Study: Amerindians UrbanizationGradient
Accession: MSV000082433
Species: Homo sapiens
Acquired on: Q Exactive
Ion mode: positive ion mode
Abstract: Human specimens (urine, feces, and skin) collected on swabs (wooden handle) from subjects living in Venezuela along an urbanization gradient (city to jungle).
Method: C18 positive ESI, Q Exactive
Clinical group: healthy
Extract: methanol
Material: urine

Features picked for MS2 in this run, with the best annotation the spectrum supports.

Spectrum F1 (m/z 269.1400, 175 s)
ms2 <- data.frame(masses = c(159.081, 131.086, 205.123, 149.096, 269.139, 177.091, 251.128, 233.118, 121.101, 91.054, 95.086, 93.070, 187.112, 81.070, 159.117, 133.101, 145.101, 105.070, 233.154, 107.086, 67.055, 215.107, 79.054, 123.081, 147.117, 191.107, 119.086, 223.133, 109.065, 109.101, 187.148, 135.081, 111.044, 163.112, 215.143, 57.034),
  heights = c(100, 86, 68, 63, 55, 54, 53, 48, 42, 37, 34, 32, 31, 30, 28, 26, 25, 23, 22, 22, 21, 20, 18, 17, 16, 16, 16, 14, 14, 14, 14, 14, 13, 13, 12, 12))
C14H21O5+; most likely C14H20O5 as [M+H]+. No structure assigned.
Candidates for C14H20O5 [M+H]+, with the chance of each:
  0.15 CC1CCC2CC(=O)OC3OC4(C)CCC1C23OO4
  0.05 CC1CCC2C(C)C(=O)OC3OC4CCC1C32OO4
  0.04 CC1CCC2C(C)C(=O)OC3OC4(C)CC1C32OO4
  0.76 not listed
Peaks:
  269.139: C14H21O5+ (precursor)
  251.128: C14H19O4+ (H2O lost)
  233.118: C14H17O3+ (2 H2O lost)
  223.133: C13H19O3+ (CH2O2 lost)
  215.107: C14H15O2+ (3 H2O lost)
  205.123: C13H17O2+ (CH2O2 + H2O lost)
  191.107: C12H15O2+ (C2H6O3 lost)
  187.112: C13H15O+ (CH6O4 lost)
  177.091: C11H13O2+ (C3H8O3 lost)
  163.112: C11H15O+
  159.117: C12H15+
  159.081: C11H11O+
  149.096: C10H13O+
  147.117: C11H15+
  145.101: C11H13+
  135.081: C9H11O+
  133.101: C10H13+
  131.086: C10H11+
  123.081: C8H11O+
  121.101: C9H13+
  119.086: C9H11+
  111.044: C6H7O2+
  109.101: C8H13+
  109.065: C7H9O+
  107.086: C8H11+
  105.070: C8H9+
  95.086: C7H11+
  93.070: C7H9+
  91.054: C7H7+
  81.070: C6H9+
  79.054: C6H7+
  67.055: C5H7+
  57.034: C3H5O+

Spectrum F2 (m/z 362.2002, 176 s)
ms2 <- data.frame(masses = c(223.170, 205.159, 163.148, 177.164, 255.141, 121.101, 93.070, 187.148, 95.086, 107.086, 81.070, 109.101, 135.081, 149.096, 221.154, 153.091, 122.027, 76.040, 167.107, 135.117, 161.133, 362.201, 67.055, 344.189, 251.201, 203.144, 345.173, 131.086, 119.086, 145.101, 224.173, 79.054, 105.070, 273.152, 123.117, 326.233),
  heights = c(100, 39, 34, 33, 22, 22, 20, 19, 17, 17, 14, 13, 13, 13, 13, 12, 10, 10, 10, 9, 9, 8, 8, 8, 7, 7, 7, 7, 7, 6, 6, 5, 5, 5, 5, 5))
C17H32NO5S+; most likely C17H31NO5S as [M+H]+. No structure assigned.
Peaks:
  362.201: C17H32NO5S+ (precursor)
  345.173: C17H29O5S+ (NH3 lost)
  344.189: C17H30NO4S+ (H2O lost)
  273.152: C14H25O3S+ (C3H7NO2 lost)
  255.141: C14H23O2S+
  251.201: C16H27O2+
  223.170: C14H23O2+
  221.154: C14H21O2+
  205.159: C14H21O+
  203.144: C14H19O+
  187.148: C14H19+
  177.164: C13H21+
  167.107: C10H15O2+
  163.148: C12H19+
  161.133: C12H17+
  153.091: C9H13O2+
  149.096: C10H13O+
  145.101: C11H13+
  135.117: C10H15+
  135.081: C9H11O+
  131.086: C10H11+
  123.117: C9H15+
  122.027: C3H8NO2S+
  121.101: C9H13+
  119.086: C9H11+
  109.101: C8H13+
  107.086: C8H11+
  105.070: C8H9+
  95.086: C7H11+
  93.070: C7H9+
  81.070: C6H9+
  79.054: C6H7+
  76.040: C2H6NO2+
  67.055: C5H7+

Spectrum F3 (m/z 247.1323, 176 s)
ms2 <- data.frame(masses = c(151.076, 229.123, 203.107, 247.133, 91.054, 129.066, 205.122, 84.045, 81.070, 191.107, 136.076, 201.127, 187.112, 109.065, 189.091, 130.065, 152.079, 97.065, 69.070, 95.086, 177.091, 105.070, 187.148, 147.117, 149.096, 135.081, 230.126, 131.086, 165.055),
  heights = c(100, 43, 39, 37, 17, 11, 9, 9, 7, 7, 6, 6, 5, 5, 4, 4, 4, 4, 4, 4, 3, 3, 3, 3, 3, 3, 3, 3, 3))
The ion is C15H19O3+.
Peaks:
  247.133: C15H19O3+ (precursor)
  229.123: C15H17O2+ (H2O lost)
  205.122: C13H17O2+ (C2H2O lost)
  203.107: C13H15O2+ (C2H4O lost)
  201.127: C14H17O+ (CH2O2 lost)
  191.107: C12H15O2+ (C3H4O lost)
  189.091: C12H13O2+ (C3H6O lost)
  187.112: C13H15O+ (C2H4O2 lost)
  151.076: C9H11O2+ (C6H8O lost)
  109.065: C7H9O+
  97.065: C6H9O+
  91.054: C7H7+
  81.070: C6H9+
  69.070: C5H9+

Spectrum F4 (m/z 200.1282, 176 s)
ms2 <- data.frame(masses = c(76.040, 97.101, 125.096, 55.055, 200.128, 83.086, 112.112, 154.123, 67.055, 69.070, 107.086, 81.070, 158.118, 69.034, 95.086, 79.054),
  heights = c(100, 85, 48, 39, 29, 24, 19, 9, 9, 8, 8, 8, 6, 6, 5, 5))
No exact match. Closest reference: 3-hydroxynonanoyl glycine, CCCCCCC(O)CC(=O)NCC(=O)O ([M+H-H2O]+ 214.1438), shifted by -14.0157 (-CH2). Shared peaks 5, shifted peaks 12. Ion formula C10H18NO3+. The scaffold is a hypothesis.
Peaks:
  200.128: C10H18NO3+ (precursor)
  154.123: C9H16NO+ (CH2O2 lost)
  125.096: C8H13O+ (C2H5NO2 lost)
  107.086: C8H11+ (C2H7NO3 lost)
  97.101: C7H13+
  95.086: C7H11+
  83.086: C6H11+
  81.070: C6H9+
  79.054: C6H7+
  76.040: C2H6NO2+
  69.070: C5H9+
  69.034: C4H5O+
  67.055: C5H7+
  55.055: C4H7+

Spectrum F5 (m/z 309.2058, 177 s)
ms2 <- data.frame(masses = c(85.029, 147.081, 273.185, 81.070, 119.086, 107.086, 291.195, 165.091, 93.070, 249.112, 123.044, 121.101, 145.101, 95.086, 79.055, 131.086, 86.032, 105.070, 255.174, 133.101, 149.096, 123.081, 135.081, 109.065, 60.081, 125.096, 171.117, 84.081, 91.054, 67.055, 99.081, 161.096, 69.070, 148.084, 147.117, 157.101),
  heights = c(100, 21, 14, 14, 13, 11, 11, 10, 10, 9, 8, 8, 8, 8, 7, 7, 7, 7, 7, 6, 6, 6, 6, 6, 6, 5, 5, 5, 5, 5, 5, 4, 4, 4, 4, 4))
The ion is C18H29O4+.
Peaks:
  291.195: C18H27O3+ (H2O lost)
  273.185: C18H25O2+ (2 H2O lost)
  255.174: C18H23O+ (3 H2O lost)
  165.091: C10H13O2+
  161.096: C11H13O+
  149.096: C10H13O+
  147.081: C10H11O+
  145.101: C11H13+
  135.081: C9H11O+
  133.101: C10H13+
  131.086: C10H11+
  125.096: C8H13O+
  123.081: C8H11O+
  123.044: C7H7O2+
  121.101: C9H13+
  119.086: C9H11+
  109.065: C7H9O+
  107.086: C8H11+
  105.070: C8H9+
  99.081: C6H11O+
  95.086: C7H11+
  93.070: C7H9+
  91.054: C7H7+
  85.029: C4H5O2+
  81.070: C6H9+
  79.055: C6H7+
  69.070: C5H9+
  67.055: C5H7+

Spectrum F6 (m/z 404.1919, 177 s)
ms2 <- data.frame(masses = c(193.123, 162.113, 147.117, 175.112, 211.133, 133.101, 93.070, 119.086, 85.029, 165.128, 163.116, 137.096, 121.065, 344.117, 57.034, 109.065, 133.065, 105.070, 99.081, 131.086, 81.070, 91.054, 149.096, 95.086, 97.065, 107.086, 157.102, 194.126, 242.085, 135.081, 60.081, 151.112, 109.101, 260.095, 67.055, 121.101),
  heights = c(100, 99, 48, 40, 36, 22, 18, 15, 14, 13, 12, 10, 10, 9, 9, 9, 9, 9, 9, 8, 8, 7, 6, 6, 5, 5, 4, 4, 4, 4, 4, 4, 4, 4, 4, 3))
The ion is C18H30NO9+.
Peaks:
  211.133: C12H19O3+
  193.123: C12H17O2+
  175.112: C12H15O+
  165.128: C11H17O+
  162.113: C7H16NO3+
  157.102: C12H13+
  149.096: C10H13O+
  147.117: C11H15+
  137.096: C9H13O+
  135.081: C9H11O+
  133.101: C10H13+
  133.065: C9H9O+
  131.086: C10H11+
  121.065: C8H9O+
  119.086: C9H11+
  109.065: C7H9O+
  107.086: C8H11+
  105.070: C8H9+
  99.081: C6H11O+
  97.065: C6H9O+
  95.086: C7H11+
  93.070: C7H9+
  91.054: C7H7+
  85.029: C4H5O2+
  81.070: C6H9+
  57.034: C3H5O+

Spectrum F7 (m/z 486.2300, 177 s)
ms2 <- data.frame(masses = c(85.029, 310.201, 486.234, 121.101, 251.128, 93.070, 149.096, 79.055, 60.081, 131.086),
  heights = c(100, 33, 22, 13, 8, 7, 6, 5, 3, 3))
C23H36NO10+; most likely C23H35NO10 as [M+H]+. No structure assigned.
Peaks:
  486.234: C23H36NO10+ (precursor)
  310.201: C17H28NO4+
  251.128: C14H19O4+
  149.096: C10H13O+
  121.101: C9H13+
  93.070: C7H9+
  85.029: C4H5O2+
  79.055: C6H7+

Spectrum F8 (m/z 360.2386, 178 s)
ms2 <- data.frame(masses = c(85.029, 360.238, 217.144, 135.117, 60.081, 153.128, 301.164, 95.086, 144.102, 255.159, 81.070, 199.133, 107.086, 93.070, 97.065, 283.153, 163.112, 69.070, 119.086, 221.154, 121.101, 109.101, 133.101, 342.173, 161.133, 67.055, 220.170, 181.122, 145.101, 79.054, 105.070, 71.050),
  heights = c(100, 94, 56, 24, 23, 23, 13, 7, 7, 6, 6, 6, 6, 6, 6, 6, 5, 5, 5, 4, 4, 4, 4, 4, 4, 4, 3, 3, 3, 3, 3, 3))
acylcarnitine; CAR 11:1;O2; C18H33NO6; [M+H]+. The places of the oxygens and of any double bond are not determined.
Peaks:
  360.238: C18H34NO6+ (precursor)
  301.164: C15H25O6+ (C3H9N lost)
  283.153: C15H23O5+ (C3H11NO lost)
  255.159: C14H23O4+
  217.144: C11H21O4+
  199.133: C11H19O3+
  163.112: C11H15O+
  153.128: C10H17O+
  144.102: C7H14NO2+
  135.117: C10H15+
  121.101: C9H13+
  119.086: C9H11+
  109.101: C8H13+
  107.086: C8H11+
  97.065: C6H9O+
  95.086: C7H11+
  93.070: C7H9+
  85.029: C4H5O2+
  81.070: C6H9+
  69.070: C5H9+
  60.081: C3H10N+

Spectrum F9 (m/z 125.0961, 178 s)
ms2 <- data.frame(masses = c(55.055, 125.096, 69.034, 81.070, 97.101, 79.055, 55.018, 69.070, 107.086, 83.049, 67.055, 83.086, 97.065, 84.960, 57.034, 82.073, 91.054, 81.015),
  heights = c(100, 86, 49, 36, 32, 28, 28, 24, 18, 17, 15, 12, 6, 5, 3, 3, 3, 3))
The ion is C8H13O+.
Peaks:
  125.096: C8H13O+ (precursor)
  107.086: C8H11+ (H2O lost)
  97.101: C7H13+ (CO lost)
  97.065: C6H9O+ (C2H4 lost)
  83.086: C6H11+ (C2H2O lost)
  83.049: C5H7O+ (C3H6 lost)
  81.070: C6H9+ (C2H4O lost)
  79.055: C6H7+ (C2H6O lost)
  69.070: C5H9+ (C3H4O lost)
  69.034: C4H5O+ (C4H8 lost)
  67.055: C5H7+ (C3H6O lost)
  55.055: C4H7+ (C4H6O lost)
  55.018: C3H3O+ (C5H10 lost)

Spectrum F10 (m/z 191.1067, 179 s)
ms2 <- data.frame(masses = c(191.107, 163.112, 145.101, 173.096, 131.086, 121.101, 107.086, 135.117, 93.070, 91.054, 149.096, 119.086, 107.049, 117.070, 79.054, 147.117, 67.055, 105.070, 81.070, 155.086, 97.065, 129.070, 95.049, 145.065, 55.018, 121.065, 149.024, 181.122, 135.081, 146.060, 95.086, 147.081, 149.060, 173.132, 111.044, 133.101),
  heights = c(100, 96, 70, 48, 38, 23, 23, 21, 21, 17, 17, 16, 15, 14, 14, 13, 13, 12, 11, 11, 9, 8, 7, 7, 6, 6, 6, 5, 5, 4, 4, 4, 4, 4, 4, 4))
The ion is C12H15O2+.
Peaks:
  191.107: C12H15O2+ (precursor)
  173.096: C12H13O+ (H2O lost)
  163.112: C11H15O+ (CO lost)
  155.086: C12H11+ (2 H2O lost)
  149.096: C10H13O+ (C2H2O lost)
  147.117: C11H15+ (CO2 lost)
  145.101: C11H13+ (CH2O2 lost)
  145.065: C10H9O+ (C2H6O lost)
  135.117: C10H15+ (C2O2 lost)
  135.081: C9H11O+ (C3H4O lost)
  131.086: C10H11+ (C2H4O2 lost)
  129.070: C10H9+ (C2H6O2 lost)
  121.101: C9H13+ (C3H2O2 lost)
  121.065: C8H9O+ (C4H6O lost)
  119.086: C9H11+ (C3H4O2 lost)
  117.070: C9H9+ (C3H6O2 lost)
  107.086: C8H11+ (C4H4O2 lost)
  107.049: C7H7O+ (C5H8O lost)
  105.070: C8H9+ (C4H6O2 lost)
  97.065: C6H9O+ (C6H6O lost)
  95.086: C7H11+ (C5H4O2 lost)
  95.049: C6H7O+ (C6H8O lost)
  93.070: C7H9+ (C5H6O2 lost)
  91.054: C7H7+
  81.070: C6H9+
  79.054: C6H7+
  67.055: C5H7+
  55.018: C3H3O+

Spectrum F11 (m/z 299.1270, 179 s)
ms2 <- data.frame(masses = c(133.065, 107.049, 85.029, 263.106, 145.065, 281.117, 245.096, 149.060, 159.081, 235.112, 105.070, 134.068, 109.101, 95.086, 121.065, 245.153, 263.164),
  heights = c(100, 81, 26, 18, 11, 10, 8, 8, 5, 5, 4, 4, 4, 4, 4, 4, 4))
Formula C18H18O4, ion [M+H]+. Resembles Enterolactone (c1(O)cccc(CC2C(=O)OCC2Cc2cccc(O)c2)c1) but not peak for peak; possibly an isomer.
Peaks:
  281.117: C18H17O3+ (H2O lost)
  263.106: C18H15O2+ (2 H2O lost)
  245.096: C18H13O+ (3 H2O lost)
  235.112: C17H15O+ (CH2O2 + H2O lost)
  159.081: C11H11O+
  149.060: C9H9O2+
  145.065: C10H9O+
  133.065: C9H9O+
  121.065: C8H9O+
  107.049: C7H7O+
  105.070: C8H9+

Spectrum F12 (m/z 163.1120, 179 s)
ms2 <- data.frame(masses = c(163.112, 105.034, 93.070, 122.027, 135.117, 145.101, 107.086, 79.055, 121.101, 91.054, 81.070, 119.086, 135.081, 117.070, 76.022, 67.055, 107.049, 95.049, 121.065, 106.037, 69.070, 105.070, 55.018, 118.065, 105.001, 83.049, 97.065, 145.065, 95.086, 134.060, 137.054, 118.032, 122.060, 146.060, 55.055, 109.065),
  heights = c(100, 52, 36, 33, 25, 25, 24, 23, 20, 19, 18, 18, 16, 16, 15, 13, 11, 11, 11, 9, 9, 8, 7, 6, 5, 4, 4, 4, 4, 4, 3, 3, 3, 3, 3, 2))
The ion is C11H15O+. Co-elutes with F10, which gives this ion as a fragment: possibly formed in the source.
Peaks:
  163.112: C11H15O+ (precursor)
  145.101: C11H13+ (H2O lost)
  135.117: C10H15+ (CO lost)
  135.081: C9H11O+ (C2H4 lost)
  121.101: C9H13+ (C2H2O lost)
  121.065: C8H9O+ (C3H6 lost)
  119.086: C9H11+ (C2H4O lost)
  117.070: C9H9+ (C2H6O lost)
  109.065: C7H9O+ (C4H6 lost)
  107.086: C8H11+ (C3H4O lost)
  107.049: C7H7O+ (C4H8 lost)
  105.070: C8H9+ (C3H6O lost)
  105.034: C7H5O+ (C4H10 lost)
  97.065: C6H9O+ (C5H6 lost)
  95.086: C7H11+ (C4H4O lost)
  95.049: C6H7O+ (C5H8 lost)
  93.070: C7H9+ (C4H6O lost)
  91.054: C7H7+ (C4H8O lost)
  83.049: C5H7O+ (C6H8 lost)
  81.070: C6H9+ (C5H6O lost)
  79.055: C6H7+ (C5H8O lost)
  69.070: C5H9+ (C6H6O lost)
  67.055: C5H7+ (C6H8O lost)
  55.055: C4H7+
  55.018: C3H3O+
